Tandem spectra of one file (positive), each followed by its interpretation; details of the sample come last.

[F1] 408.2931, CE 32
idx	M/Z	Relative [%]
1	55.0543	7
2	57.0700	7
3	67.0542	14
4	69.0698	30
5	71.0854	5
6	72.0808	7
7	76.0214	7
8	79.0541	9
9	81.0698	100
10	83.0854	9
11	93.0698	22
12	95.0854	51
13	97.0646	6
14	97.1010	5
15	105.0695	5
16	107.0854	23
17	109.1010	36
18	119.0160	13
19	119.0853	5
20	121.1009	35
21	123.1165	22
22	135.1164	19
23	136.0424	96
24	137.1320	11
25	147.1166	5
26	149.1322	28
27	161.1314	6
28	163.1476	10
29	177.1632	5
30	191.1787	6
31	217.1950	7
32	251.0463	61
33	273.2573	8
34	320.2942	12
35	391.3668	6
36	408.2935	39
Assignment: Likely formula C24H41NO2S ([M+H]+, ion C24H42NO2S+). Estimated probability 0.96. RT 5.9 min.
Ranked candidates for C24H41NO2S [M+H]+: 0.37 COC(=O)C(N)CSCC=C(C)CCC=C(C)CCC=C(C)CCC=C(C)C; 0.04 COC(=O)C(CS)NCC=C(C)CCC=C(C)CCC=C(C)CCC=C(C)C; 0.03 COC(=O)C(N)CSC(C=C(C)CCC=C(C)C)CC=C(C)CCC=C(C)C; 0.56 something else

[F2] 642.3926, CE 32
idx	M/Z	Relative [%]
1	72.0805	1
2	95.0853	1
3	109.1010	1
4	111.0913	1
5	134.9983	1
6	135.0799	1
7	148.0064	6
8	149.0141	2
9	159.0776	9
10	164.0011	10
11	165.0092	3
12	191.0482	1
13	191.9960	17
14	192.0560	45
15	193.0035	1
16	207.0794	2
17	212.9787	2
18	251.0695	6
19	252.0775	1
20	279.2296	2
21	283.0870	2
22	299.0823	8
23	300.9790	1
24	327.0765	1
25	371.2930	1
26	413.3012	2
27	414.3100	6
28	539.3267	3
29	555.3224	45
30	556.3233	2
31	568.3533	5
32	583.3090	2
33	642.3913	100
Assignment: Not annotated. RT 6.0 min.

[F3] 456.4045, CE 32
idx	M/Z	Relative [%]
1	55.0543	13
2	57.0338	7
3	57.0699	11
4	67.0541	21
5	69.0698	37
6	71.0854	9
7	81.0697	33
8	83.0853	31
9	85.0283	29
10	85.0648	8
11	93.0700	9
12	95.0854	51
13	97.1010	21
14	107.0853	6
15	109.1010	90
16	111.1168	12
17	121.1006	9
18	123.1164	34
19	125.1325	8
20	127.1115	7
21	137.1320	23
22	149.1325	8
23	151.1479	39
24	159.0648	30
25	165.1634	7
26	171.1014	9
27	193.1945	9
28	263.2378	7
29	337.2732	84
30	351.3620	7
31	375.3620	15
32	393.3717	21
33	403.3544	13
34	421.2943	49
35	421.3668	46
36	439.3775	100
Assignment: Composition C27H54NO4+; not identified further. Estimated probability 0.99. RT 5.9 min.

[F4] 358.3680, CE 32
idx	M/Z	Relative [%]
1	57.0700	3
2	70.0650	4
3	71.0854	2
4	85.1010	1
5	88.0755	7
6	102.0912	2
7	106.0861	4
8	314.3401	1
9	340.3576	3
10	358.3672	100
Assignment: Composition C22H48NO2+; not identified further. Estimated probability 1.00. RT 5.9 min.

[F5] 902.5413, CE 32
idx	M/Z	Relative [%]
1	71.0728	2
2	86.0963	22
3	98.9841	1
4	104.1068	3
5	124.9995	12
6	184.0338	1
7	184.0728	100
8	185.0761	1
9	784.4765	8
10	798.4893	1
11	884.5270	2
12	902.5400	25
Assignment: No annotation. RT 5.9 min.

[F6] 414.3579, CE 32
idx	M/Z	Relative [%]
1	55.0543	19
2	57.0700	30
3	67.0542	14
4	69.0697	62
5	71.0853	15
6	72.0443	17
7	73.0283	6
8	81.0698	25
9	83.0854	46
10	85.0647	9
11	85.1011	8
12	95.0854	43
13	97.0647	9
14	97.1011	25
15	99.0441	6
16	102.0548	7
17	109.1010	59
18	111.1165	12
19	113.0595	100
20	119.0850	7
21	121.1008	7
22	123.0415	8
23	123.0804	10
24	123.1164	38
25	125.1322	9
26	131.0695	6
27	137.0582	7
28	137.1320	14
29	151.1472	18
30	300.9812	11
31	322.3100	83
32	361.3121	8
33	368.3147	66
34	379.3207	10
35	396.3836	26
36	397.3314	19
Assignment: Composition C24H48NO4+; not identified further. Estimated probability 0.99. RT 6.0 min.

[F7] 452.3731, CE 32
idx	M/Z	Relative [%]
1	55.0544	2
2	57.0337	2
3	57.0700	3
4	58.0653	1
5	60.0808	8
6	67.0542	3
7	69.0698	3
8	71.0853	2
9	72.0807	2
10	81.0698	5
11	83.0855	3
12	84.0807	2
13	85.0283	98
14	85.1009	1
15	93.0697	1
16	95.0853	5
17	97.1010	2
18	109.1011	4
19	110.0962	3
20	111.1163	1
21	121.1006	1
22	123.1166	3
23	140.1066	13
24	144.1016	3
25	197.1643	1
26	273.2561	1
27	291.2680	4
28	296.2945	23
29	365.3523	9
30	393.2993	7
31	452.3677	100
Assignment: acylcarnitine; CAR 20:2; C27H49NO4; [M+H]+. The chain is known only by its carbons and double bonds. RT 5.9 min.

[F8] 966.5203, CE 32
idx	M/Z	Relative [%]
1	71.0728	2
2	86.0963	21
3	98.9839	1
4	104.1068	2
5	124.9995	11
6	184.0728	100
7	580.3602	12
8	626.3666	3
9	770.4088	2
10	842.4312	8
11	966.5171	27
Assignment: Unknown. RT 6.0 min.

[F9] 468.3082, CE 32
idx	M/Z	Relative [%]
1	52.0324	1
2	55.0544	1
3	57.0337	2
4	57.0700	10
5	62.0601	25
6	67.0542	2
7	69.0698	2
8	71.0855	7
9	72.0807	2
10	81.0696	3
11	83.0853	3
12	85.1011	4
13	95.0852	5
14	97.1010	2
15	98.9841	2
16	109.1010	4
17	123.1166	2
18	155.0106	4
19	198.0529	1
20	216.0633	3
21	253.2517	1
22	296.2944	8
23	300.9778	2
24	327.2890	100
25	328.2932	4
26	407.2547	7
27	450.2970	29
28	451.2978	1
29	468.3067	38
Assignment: Level 3: LPE 17:0 | C22H46NO7P | [M+H]+. RT 5.9 min.

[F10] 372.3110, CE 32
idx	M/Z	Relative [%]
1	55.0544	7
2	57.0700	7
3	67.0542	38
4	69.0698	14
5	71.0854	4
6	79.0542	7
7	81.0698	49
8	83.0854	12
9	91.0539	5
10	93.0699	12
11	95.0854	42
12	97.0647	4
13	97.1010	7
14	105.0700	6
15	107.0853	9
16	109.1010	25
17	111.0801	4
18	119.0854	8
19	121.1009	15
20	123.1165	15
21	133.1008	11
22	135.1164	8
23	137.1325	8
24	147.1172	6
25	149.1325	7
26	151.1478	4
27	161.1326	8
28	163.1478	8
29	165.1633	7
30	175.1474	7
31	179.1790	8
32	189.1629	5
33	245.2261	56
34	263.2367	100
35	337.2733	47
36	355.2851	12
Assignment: Level 3: C21H38O4 | [M+NH4]+ | MG 18:2 or isomer. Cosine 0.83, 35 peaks. RT 5.9 min.

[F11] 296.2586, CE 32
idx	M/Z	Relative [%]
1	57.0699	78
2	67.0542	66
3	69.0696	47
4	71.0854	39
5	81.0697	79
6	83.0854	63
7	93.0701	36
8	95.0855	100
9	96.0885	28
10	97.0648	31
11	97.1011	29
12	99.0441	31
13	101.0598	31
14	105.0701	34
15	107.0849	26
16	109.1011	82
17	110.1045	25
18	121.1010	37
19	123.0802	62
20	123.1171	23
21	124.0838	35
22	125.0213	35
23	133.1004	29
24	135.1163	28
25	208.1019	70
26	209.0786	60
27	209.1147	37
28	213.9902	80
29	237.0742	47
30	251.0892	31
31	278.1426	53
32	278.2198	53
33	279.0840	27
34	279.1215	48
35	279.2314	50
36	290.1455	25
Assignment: Composition C18H34NO2+; not identified further. Estimated probability 0.91. RT 5.9 min.

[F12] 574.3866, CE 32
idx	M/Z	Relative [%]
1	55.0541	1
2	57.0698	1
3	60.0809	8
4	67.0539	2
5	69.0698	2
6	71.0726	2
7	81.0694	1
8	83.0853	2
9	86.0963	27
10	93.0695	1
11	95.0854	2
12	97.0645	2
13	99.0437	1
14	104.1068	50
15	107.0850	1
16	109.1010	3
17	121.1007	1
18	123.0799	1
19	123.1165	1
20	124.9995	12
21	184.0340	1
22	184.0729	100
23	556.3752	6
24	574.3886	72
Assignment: lysophosphatidylcholine; LPC 22:3; C30H56NO7P; [M+H]+. RT 5.9 min.

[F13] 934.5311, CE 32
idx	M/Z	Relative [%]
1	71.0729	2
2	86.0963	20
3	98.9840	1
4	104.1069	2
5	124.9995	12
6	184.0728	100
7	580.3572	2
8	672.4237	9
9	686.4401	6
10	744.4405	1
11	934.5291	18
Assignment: Unassigned. RT 5.9 min.

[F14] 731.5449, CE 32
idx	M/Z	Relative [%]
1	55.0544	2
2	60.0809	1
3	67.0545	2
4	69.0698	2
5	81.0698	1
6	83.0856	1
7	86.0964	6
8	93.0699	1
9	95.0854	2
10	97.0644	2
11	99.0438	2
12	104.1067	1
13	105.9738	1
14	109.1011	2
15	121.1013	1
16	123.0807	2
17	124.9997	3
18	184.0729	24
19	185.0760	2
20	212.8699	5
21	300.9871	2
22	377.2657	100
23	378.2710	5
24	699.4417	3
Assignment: Composition C42H76NaO8+; not identified further. Estimated probability 0.94. RT 5.9 min.

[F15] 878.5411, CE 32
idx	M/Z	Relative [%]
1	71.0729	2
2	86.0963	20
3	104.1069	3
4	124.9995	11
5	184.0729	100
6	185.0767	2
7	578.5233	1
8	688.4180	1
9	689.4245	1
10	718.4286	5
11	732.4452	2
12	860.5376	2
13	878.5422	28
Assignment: No annotation. RT 6.0 min.

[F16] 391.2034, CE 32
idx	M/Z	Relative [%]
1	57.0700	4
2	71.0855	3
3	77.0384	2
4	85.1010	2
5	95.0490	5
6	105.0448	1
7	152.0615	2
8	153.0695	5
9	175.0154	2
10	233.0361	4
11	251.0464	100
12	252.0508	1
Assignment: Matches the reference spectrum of Isodecyl diphenyl phosphate. Formula C22H31O4P, ion [M+H]+, structure CC(C)CCCCCCCOP(=O)(Oc1ccccc1)Oc1ccccc1. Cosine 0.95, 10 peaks. RT 6.0 min.

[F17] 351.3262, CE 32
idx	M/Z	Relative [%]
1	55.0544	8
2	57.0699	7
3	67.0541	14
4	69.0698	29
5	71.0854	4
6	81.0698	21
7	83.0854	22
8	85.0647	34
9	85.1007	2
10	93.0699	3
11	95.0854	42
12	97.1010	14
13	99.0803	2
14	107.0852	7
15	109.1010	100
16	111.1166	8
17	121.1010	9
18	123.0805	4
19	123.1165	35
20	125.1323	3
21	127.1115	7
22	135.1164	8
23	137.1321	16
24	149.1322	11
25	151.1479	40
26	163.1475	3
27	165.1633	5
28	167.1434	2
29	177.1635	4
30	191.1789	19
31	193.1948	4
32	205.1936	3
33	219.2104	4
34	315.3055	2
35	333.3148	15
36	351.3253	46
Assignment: Best ion formula, uncertain: C23H43O2+. Estimated probability 0.79. RT 6.0 min.

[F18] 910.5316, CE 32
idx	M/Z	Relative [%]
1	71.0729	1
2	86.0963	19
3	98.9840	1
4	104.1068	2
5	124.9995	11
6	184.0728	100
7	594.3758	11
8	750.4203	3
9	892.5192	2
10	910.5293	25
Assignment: Unassigned. RT 6.0 min.

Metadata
Species: Mus musculus
Instrument: Thermo Q Exactive HF hybrid Orbitrap
Material: liver
Medium: standard chow diet
Project: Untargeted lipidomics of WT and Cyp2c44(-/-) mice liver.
